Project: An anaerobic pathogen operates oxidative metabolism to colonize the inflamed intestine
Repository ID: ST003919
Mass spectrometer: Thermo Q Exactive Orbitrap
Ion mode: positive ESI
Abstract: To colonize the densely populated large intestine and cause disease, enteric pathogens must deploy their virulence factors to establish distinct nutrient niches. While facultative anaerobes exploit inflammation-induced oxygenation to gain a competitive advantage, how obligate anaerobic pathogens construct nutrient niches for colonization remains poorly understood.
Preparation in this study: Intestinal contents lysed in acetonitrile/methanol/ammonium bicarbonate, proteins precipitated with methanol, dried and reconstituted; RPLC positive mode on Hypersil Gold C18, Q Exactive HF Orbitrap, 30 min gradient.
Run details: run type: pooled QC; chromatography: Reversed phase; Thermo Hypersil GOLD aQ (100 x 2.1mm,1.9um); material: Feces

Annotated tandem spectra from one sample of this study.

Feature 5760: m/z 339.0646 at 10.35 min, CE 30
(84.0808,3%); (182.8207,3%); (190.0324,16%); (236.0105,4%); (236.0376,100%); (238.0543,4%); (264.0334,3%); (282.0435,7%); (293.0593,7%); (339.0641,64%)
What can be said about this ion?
Ion C14H15N2O6S+, likely [M+H]+ of C14H14N2O6S; structure open. Likely class: Carboxylic acids and derivatives.
Peaks:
- 190.0324 = C10H8NOS+
- 236.0376 = C11H10NO3S+
- 282.0435 = C12H12NO5S+ (loss of C2H3NO)
- 293.0593 = C13H13N2O4S+ (loss of CH2O2)
- 339.0641 = C14H15N2O6S+ (precursor)

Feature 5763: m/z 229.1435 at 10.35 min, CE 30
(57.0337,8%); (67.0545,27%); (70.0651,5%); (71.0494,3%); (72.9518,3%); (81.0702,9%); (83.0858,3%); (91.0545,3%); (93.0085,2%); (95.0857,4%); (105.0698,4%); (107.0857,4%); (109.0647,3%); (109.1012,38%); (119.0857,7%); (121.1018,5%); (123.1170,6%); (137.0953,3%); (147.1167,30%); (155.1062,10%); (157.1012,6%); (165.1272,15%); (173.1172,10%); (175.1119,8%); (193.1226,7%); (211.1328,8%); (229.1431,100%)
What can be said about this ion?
Precursor ion composition C12H21O4+; no structure assigned.
Peaks:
- 57.0337 = C3H5O+
- 67.0545 = C5H7+
- 71.0494 = C4H7O+
- 81.0702 = C6H9+
- 83.0858 = C6H11+
- 91.0545 = C7H7+
- 95.0857 = C7H11+
- 105.0698 = C8H9+
- 107.0857 = C8H11+
- 109.0647 = C7H9O+
- 109.1012 = C8H13+
- 119.0857 = C9H11+
- 121.1018 = C9H13+
- 123.1170 = C9H15+
- 137.0953 = C9H13O+ (loss of C3H8O3)
- 147.1167 = C11H15+ (loss of CH6O4)
- 155.1062 = C9H15O2+ (loss of C3H6O2)
- 157.1012 = C12H13+ (loss of H8O4)
- 165.1272 = C11H17O+ (loss of CH2O2 + H2O)
- 173.1172 = C9H17O3+ (loss of C3H4O)
- 175.1119 = C12H15O+ (loss of 3 H2O)
- 193.1226 = C12H17O2+ (loss of 2 H2O)
- 211.1328 = C12H19O3+ (loss of H2O)
- 229.1431 = C12H21O4+ (precursor)

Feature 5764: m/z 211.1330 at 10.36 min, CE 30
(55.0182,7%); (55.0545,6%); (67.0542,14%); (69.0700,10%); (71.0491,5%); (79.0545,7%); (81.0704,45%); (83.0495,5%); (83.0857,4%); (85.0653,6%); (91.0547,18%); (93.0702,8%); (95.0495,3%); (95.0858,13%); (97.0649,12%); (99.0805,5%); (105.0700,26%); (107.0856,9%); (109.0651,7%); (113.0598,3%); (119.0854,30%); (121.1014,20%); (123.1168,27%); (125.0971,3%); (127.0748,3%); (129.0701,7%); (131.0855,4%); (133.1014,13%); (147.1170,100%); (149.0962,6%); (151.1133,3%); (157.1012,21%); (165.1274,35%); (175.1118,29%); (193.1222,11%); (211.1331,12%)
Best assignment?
Ion formula C12H19O3+; adduct and structure open. May be an in-source fragment.
Peaks:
- 55.0182 = C3H3O+
- 55.0545 = C4H7+
- 67.0542 = C5H7+
- 69.0700 = C5H9+
- 71.0491 = C4H7O+
- 79.0545 = C6H7+
- 81.0704 = C6H9+
- 83.0495 = C5H7O+
- 83.0857 = C6H11+
- 85.0653 = C5H9O+
- 91.0547 = C7H7+
- 93.0702 = C7H9+
- 95.0858 = C7H11+
- 97.0649 = C6H9O+
- 99.0805 = C6H11O+
- 105.0700 = C8H9+
- 107.0856 = C8H11+
- 109.0651 = C7H9O+
- 119.0854 = C9H11+ (loss of C3H8O3)
- 121.1014 = C9H13+ (loss of C3H6O3)
- 123.1168 = C9H15+ (loss of C3H4O3)
- 129.0701 = C10H9+ (loss of C2H10O3)
- 133.1014 = C10H13+ (loss of C2H6O3)
- 147.1170 = C11H15+ (loss of CH2O2 + H2O)
- 149.0962 = C10H13O+ (loss of C2H6O2)
- 157.1012 = C12H13+ (loss of 3 H2O)
- 165.1274 = C11H17O+ (loss of CH2O2)
- 175.1118 = C12H15O+ (loss of 2 H2O)
- 193.1222 = C12H17O2+ (loss of H2O)
- 211.1331 = C12H19O3+ (precursor)

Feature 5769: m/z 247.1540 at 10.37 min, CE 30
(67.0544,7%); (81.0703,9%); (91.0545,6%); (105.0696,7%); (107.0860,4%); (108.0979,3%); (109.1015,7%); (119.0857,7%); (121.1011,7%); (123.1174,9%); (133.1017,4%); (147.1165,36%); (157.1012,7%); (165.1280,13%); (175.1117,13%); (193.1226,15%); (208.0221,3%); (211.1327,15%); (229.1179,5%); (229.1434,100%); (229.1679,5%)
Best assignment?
Ion C12H23O5+, likely [M+H]+ of C12H22O5; structure open.
Peaks:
- 67.0544 = C5H7+
- 81.0703 = C6H9+
- 91.0545 = C7H7+
- 105.0696 = C8H9+
- 109.1015 = C8H13+
- 119.0857 = C9H11+
- 121.1011 = C9H13+
- 123.1174 = C9H15+
- 147.1165 = C11H15+
- 157.1012 = C12H13+ (loss of H10O5)
- 165.1280 = C11H17O+ (loss of CH6O4)
- 175.1117 = C12H15O+ (loss of H8O4)
- 193.1226 = C12H17O2+ (loss of 3 H2O)
- 211.1327 = C12H19O3+ (loss of 2 H2O)
- 229.1434 = C12H21O4+ (loss of H2O)
Ranked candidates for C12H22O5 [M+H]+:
- 3-hydroxydodecanedioic acid, O=C(O)CCCCCCCCC(O)CC(=O)O (0.30)
- 6-hydroxydodecanedioic acid, O=C(O)CCCCCC(O)CCCCC(=O)O (0.08)
- 5-hydroxydodecanedioic acid, O=C(O)CCCCCCC(O)CCCC(=O)O (0.05)
- other (0.57)

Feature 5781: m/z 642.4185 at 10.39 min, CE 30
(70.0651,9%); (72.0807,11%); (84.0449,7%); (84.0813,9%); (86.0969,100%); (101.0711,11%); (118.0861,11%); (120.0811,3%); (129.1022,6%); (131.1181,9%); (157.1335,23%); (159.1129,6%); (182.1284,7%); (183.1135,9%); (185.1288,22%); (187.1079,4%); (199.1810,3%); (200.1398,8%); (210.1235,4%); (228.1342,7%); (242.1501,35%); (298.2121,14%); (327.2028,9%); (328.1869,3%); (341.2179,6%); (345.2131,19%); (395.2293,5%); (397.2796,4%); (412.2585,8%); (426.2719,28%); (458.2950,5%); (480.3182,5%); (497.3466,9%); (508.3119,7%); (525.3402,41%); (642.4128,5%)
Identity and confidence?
Ion C30H56N7O8+, likely [M+H]+ of C30H55N7O8; structure open. Likely class: Carboxylic acids and derivatives.
Peaks:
- 70.0651 = C4H8N+
- 72.0807 = C4H10N+
- 84.0449 = C4H6NO+
- 84.0813 = C5H10N+
- 86.0969 = C5H12N+
- 101.0711 = C4H9N2O+
- 118.0861 = C5H12NO2+
- 129.1022 = C6H13N2O+
- 131.1181 = C6H15N2O+
- 157.1335 = C8H17N2O+
- 159.1129 = C7H15N2O2+
- 182.1284 = C9H16N3O+
- 183.1135 = C9H15N2O2+
- 185.1288 = C9H17N2O2+
- 200.1398 = C9H18N3O2+
- 228.1342 = C10H18N3O3+
- 242.1501 = C11H20N3O3+
- 298.2121 = C15H28N3O3+
- 327.2028 = C15H27N4O4+
- 345.2131 = C15H29N4O5+
- 395.2293 = C19H31N4O5+
- 397.2796 = C19H41O8+
- 426.2719 = C20H36N5O5+
- 458.2950 = C16H40N7O8+
- 480.3182 = C24H42N5O5+
- 508.3119 = C25H42N5O6+
- 525.3402 = C25H45N6O6+
- 642.4128 = C30H56N7O8+ (precursor)

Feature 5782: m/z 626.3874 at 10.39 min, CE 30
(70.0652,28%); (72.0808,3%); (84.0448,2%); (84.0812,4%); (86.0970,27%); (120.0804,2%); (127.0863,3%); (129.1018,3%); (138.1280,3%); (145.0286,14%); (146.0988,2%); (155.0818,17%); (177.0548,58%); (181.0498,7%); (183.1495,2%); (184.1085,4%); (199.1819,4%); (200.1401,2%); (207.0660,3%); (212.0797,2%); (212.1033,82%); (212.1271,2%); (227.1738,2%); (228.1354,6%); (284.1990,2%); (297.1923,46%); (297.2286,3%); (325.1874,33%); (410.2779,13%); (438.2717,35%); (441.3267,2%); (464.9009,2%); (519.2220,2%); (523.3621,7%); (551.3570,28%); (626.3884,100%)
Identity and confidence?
Ion C29H52N7O8+, likely [M+H]+ of C29H51N7O8; structure open. Likely class: Polypeptides.
Peaks:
- 70.0652 = C4H8N+
- 84.0812 = C5H10N+
- 86.0970 = C5H12N+
- 145.0286 = C9H5O2+
- 155.0818 = C7H11N2O2+
- 177.0548 = C10H9O3+
- 181.0498 = C9H9O4+
- 184.1085 = C8H14N3O2+
- 212.1033 = C9H14N3O3+
- 297.1923 = C14H25N4O3+
- 325.1874 = C15H25N4O4+
- 410.2779 = C22H38N2O5+•
- 438.2717 = C21H36N5O5+
- 626.3884 = C29H52N7O8+ (precursor)

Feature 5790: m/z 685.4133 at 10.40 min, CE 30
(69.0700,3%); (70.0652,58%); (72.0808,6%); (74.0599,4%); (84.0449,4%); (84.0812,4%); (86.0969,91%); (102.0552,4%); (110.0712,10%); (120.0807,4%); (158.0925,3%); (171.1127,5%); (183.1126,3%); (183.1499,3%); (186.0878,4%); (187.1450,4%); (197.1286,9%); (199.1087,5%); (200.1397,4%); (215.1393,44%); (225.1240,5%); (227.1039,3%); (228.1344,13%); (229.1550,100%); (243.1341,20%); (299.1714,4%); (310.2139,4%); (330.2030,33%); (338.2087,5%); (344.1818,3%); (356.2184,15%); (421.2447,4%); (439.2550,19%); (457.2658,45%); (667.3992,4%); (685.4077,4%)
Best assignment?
Ion C32H57N6O10+, likely [M+H]+ of C32H56N6O10; structure open.
Peaks:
- 70.0652 = C4H8N+
- 72.0808 = C4H10N+
- 74.0599 = C3H8NO+
- 86.0969 = C5H12N+
- 102.0552 = C4H8NO2+
- 110.0712 = C5H8N3+
- 171.1127 = C8H15N2O2+
- 186.0878 = C7H12N3O3+
- 197.1286 = C10H17N2O2+
- 199.1087 = C9H15N2O3+
- 200.1397 = C9H18N3O2+
- 215.1393 = C10H19N2O3+
- 225.1240 = C11H17N2O3+
- 228.1344 = C10H18N3O3+
- 229.1550 = C11H21N2O3+
- 243.1341 = C11H19N2O4+
- 330.2030 = C15H28N3O5+
- 356.2184 = C17H30N3O5+
- 457.2658 = C21H37N4O7+
- 685.4077 = C32H57N6O10+ (precursor)

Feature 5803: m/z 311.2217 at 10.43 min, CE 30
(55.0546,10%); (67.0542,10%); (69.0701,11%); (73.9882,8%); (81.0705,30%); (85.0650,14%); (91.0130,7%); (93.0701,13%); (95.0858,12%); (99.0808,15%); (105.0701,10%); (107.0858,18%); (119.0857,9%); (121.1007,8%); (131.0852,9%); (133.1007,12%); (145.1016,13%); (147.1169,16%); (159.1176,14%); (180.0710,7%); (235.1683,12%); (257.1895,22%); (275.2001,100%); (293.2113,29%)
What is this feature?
Ion formula C18H31O4+; adduct and structure open.
Peaks:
- 55.0546 = C4H7+
- 67.0542 = C5H7+
- 69.0701 = C5H9+
- 81.0705 = C6H9+
- 85.0650 = C5H9O+
- 93.0701 = C7H9+
- 95.0858 = C7H11+
- 99.0808 = C6H11O+
- 105.0701 = C8H9+
- 107.0858 = C8H11+
- 119.0857 = C9H11+
- 121.1007 = C9H13+
- 131.0852 = C10H11+
- 133.1007 = C10H13+
- 145.1016 = C11H13+
- 147.1169 = C11H15+
- 159.1176 = C12H15+
- 257.1895 = C18H25O+ (loss of 3 H2O)
- 275.2001 = C18H27O2+ (loss of 2 H2O)
- 293.2113 = C18H29O3+ (loss of H2O)

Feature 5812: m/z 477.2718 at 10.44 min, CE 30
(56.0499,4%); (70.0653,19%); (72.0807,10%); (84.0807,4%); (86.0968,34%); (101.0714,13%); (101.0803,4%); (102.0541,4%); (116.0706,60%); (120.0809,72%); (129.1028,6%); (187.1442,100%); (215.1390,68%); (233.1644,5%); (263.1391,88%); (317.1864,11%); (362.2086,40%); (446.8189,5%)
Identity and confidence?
Ion C24H37N4O6+, likely [M+H]+ of C24H36N4O6; structure open. Likely class: Polypeptides.
Peaks:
- 56.0499 = C3H6N+
- 70.0653 = C4H8N+
- 72.0807 = C4H10N+
- 84.0807 = C5H10N+
- 86.0968 = C5H12N+
- 101.0714 = C4H9N2O+
- 116.0706 = C5H10NO2+
- 120.0809 = C8H10N+
- 129.1028 = C6H13N2O+
- 187.1442 = C9H19N2O2+
- 215.1390 = C10H19N2O3+
- 233.1644 = C14H21N2O+
- 263.1391 = C14H19N2O3+
- 317.1864 = C18H25N2O3+
- 362.2086 = C19H28N3O4+
Ranked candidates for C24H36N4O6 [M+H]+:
- CCC(C)C(NC(=O)C(N)C(C)O)C(=O)NC(Cc1ccccc1)C(=O)N1CCCC1C(=O)O (in silico) (0.19)
- CC(C)CC(NC(=O)C(N)C(C)O)C(=O)NC(Cc1ccccc1)C(=O)N1CCCC1C(=O)O (in silico) (0.03)
- other (0.78)

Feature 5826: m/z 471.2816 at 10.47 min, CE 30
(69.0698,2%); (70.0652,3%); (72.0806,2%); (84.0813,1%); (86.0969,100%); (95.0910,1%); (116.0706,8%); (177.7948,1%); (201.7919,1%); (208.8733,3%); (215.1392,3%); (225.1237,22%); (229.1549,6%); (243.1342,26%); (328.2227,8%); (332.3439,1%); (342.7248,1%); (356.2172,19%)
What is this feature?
Ion C22H39N4O7+, likely [M+H]+ of C22H38N4O7; structure open.
Peaks:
- 86.0969 = C5H12N+
- 116.0706 = C5H10NO2+
- 225.1237 = C11H17N2O3+
- 229.1549 = C11H21N2O3+
- 243.1342 = C11H19N2O4+
- 328.2227 = C16H30N3O4+
- 356.2172 = C17H30N3O5+

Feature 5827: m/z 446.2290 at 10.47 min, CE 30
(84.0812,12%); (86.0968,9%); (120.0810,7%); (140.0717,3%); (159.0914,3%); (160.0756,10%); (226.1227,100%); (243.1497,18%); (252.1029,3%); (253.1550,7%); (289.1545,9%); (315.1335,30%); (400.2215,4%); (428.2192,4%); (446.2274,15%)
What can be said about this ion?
Formula only (level 4): C23H31N3O6, [M+H]+.
Peaks:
- 84.0812 = C5H10N+
- 86.0968 = C5H12N+
- 120.0810 = C8H10N+
- 160.0756 = C10H10NO+
- 226.1227 = C15H16NO+
- 243.1497 = C15H19N2O+
- 253.1550 = C13H21N2O3+
- 289.1545 = C16H21N2O3+
- 315.1335 = C17H19N2O4+
- 446.2274 = C23H32N3O6+ (precursor)

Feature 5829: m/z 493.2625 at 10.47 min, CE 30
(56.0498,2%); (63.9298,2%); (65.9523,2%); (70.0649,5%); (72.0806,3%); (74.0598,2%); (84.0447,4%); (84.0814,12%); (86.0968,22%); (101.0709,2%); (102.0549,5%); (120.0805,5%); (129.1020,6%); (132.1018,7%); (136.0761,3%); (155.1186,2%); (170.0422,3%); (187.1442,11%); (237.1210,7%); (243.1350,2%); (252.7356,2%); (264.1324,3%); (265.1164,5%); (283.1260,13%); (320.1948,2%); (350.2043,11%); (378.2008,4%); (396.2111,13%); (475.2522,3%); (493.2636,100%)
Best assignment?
Ion C22H38N4NaO7+, likely [M+Na]+ of C22H38N4O7; structure open. This ion alone may not settle the call.
Peaks:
- 56.0498 = C3H6N+
- 70.0649 = C4H8N+
- 72.0806 = C4H10N+
- 74.0598 = C3H8NO+
- 84.0447 = C4H6NO+
- 84.0814 = C5H10N+
- 86.0968 = C5H12N+
- 101.0709 = C4H9N2O+
- 102.0549 = C4H8NO2+
- 120.0805 = C8H10N+
- 129.1020 = C6H13N2O+
- 132.1018 = C6H14NO2+
- 136.0761 = C8H10NO+
- 155.1186 = C8H15N2O+
- 170.0422 = C5H9NNaO4+
- 187.1442 = C9H19N2O2+
- 237.1210 = C10H18N2NaO3+
- 264.1324 = C11H19N3NaO3+
- 265.1164 = C11H18N2NaO4+
- 320.1948 = C15H27N3NaO3+
- 350.2043 = C16H29N3NaO4+
- 378.2008 = C17H29N3NaO5+
- 396.2111 = C17H31N3NaO6+ (loss of C5H7NO)
- 475.2522 = C22H36N4NaO6+ (loss of H2O)
- 493.2636 = C22H38N4NaO7+ (precursor)

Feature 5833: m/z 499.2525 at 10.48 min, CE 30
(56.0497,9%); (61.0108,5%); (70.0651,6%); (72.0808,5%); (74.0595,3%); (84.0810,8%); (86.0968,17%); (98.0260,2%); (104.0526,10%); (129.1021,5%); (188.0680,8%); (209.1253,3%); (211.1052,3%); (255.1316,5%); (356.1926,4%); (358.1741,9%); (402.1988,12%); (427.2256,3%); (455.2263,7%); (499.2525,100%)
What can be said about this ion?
Ion C24H36N4NaO6+, likely [M+Na]+ of C24H36N4O6; structure open. Likely class: Polypeptides. This ion alone may not settle the call.
Peaks:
- 56.0497 = C3H6N+
- 70.0651 = C4H8N+
- 72.0808 = C4H10N+
- 74.0595 = C3H8NO+
- 84.0810 = C5H10N+
- 86.0968 = C5H12N+
- 129.1021 = C6H13N2O+
- 188.0680 = C9H11NNaO2+
- 211.1052 = C8H16N2NaO3+
- 255.1316 = C10H20N2NaO4+
- 358.1741 = C17H25N3NaO4+
- 455.2263 = C22H32N4NaO5+ (loss of C2H4O)
- 499.2525 = C24H36N4NaO6+ (precursor)

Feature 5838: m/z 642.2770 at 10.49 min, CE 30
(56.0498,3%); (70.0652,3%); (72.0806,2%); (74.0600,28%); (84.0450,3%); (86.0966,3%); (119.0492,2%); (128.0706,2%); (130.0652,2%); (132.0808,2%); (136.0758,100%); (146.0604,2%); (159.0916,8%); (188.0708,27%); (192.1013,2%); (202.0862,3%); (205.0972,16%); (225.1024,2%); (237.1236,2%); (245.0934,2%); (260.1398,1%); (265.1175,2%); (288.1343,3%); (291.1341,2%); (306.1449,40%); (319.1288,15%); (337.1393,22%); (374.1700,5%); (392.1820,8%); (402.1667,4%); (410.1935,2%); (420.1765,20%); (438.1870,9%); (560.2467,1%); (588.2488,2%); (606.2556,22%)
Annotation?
Ion C31H40N5O10+, likely [M+H]+ of C31H39N5O10; structure open. Likely class: Carboxylic acids and derivatives.
Peaks:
- 74.0600 = C3H8NO+
- 136.0758 = C8H10NO+
- 159.0916 = C10H11N2+
- 188.0708 = C11H10NO2+
- 205.0972 = C11H13N2O2+
- 306.1449 = C15H20N3O4+
- 319.1288 = C16H19N2O5+
- 337.1393 = C16H21N2O6+
- 392.1820 = C19H26N3O6+
- 420.1765 = C20H26N3O7+
- 438.1870 = C20H28N3O8+
- 606.2556 = C31H36N5O8+ (loss of 2 H2O)
Ranked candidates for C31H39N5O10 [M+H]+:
- CC(O)C(=O)NC(C(=O)NC(Cc1ccc(O)cc1)C(=O)NC(C(=O)NC(Cc1c[nH]c2ccccc12)C(=O)O)C(C)O)C(C)O (in silico) (0.21)
- other (0.79)

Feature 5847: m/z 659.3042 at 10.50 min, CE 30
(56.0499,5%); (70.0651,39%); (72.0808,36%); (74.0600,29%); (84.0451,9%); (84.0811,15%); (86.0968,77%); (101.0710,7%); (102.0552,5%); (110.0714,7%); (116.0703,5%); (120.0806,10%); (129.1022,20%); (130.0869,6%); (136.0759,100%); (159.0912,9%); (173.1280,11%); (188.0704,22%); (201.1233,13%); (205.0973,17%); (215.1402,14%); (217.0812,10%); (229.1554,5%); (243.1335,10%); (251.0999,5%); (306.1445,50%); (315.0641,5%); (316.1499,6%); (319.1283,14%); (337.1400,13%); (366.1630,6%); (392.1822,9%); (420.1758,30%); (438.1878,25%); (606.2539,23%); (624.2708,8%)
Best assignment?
Ion formula C31H43N6O10+; adduct and structure open. This ion alone may not settle the call.
Peaks:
- 56.0499 = C3H6N+
- 70.0651 = C4H8N+
- 72.0808 = C4H10N+
- 74.0600 = C3H8NO+
- 84.0451 = C4H6NO+
- 84.0811 = C5H10N+
- 86.0968 = C5H12N+
- 101.0710 = C4H9N2O+
- 102.0552 = C4H8NO2+
- 110.0714 = C5H8N3+
- 116.0703 = C5H10NO2+
- 120.0806 = C8H10N+
- 129.1022 = C6H13N2O+
- 130.0869 = C6H12NO2+
- 136.0759 = C8H10NO+
- 159.0912 = C10H11N2+
- 173.1280 = C8H17N2O2+
- 188.0704 = C11H10NO2+
- 201.1233 = C9H17N2O3+
- 205.0973 = C11H13N2O2+
- 217.0812 = C8H13N2O5+
- 229.1554 = C11H21N2O3+
- 243.1335 = C11H19N2O4+
- 306.1445 = C15H20N3O4+
- 316.1499 = C13H22N3O6+
- 319.1283 = C16H19N2O5+
- 366.1630 = C12H24N5O8+
- 392.1822 = C19H26N3O6+
- 420.1758 = C20H26N3O7+
- 438.1878 = C20H28N3O8+

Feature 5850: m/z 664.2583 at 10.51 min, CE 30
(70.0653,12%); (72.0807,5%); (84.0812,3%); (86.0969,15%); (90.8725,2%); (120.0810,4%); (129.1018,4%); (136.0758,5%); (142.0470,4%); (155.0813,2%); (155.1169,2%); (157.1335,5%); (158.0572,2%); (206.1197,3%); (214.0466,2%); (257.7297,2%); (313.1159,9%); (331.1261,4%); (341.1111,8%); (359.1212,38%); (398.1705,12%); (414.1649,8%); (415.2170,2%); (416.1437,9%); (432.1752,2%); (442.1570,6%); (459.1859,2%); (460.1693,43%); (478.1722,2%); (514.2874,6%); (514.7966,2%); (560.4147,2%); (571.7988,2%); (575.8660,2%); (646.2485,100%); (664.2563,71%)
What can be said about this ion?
Ion C31H39N5NaO10+, likely [M+Na]+ of C31H39N5O10; structure open. Likely class: Carboxylic acids and derivatives. This ion alone may not settle the call.
Peaks:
- 70.0653 = C4H8N+
- 72.0807 = C4H10N+
- 86.0969 = C5H12N+
- 120.0810 = C8H10N+
- 136.0758 = C8H10NO+
- 157.1335 = C8H17N2O+
- 313.1159 = C15H18N2NaO4+
- 341.1111 = C16H18N2NaO5+
- 398.1705 = C21H24N3O5+
- 416.1437 = C18H23N3NaO7+
- 442.1570 = C17H24N5O9+
- 646.2485 = C31H37N5NaO9+ (loss of H2O)
- 664.2563 = C31H39N5NaO10+ (precursor)

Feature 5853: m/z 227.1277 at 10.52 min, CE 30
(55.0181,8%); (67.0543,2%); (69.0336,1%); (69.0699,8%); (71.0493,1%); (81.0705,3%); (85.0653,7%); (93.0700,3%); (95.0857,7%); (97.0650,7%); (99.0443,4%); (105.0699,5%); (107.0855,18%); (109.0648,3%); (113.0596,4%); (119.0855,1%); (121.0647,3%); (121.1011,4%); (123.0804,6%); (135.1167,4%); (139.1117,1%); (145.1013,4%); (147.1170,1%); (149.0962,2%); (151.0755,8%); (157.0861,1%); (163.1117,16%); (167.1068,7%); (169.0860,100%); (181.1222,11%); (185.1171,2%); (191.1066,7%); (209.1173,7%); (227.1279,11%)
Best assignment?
Ion formula C12H19O4+; adduct and structure open.
Peaks:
- 55.0181 = C3H3O+
- 69.0699 = C5H9+
- 85.0653 = C5H9O+
- 95.0857 = C7H11+
- 97.0650 = C6H9O+
- 105.0699 = C8H9+
- 107.0855 = C8H11+
- 121.1011 = C9H13+
- 123.0804 = C8H11O+
- 151.0755 = C9H11O2+ (loss of C3H8O2)
- 163.1117 = C11H15O+ (loss of CH2O2 + H2O)
- 167.1068 = C10H15O2+ (loss of C2H4O2)
- 169.0860 = C9H13O3+ (loss of C3H6O)
- 181.1222 = C11H17O2+ (loss of CH2O2)
- 191.1066 = C12H15O2+ (loss of 2 H2O)
- 209.1173 = C12H17O3+ (loss of H2O)
- 227.1279 = C12H19O4+ (precursor)

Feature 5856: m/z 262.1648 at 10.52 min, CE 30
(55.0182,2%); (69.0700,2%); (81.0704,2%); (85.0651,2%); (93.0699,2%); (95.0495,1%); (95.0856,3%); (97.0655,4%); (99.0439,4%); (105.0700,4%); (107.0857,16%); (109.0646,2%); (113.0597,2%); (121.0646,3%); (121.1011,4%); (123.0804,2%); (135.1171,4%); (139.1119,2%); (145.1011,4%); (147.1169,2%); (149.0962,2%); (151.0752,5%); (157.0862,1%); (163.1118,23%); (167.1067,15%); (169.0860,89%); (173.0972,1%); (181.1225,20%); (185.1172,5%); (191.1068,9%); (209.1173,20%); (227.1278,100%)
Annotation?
Ion formula C12H24NO5+; adduct and structure open.
Peaks:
- 99.0439 = C5H7O2+
- 107.0857 = C8H11+
- 121.1011 = C9H13+
- 151.0752 = C9H11O2+
- 163.1118 = C11H15O+ (loss of CH9NO4)
- 167.1067 = C10H15O2+ (loss of C2H9NO3)
- 169.0860 = C9H13O3+ (loss of C3H11NO2)
- 181.1225 = C11H17O2+ (loss of CH7NO3)
- 185.1172 = C10H17O3+ (loss of C2H7NO2)
- 191.1068 = C12H15O2+ (loss of H9NO3)
- 209.1173 = C12H17O3+ (loss of 2 H2O + NH3)
- 227.1278 = C12H19O4+ (loss of H2O + NH3)
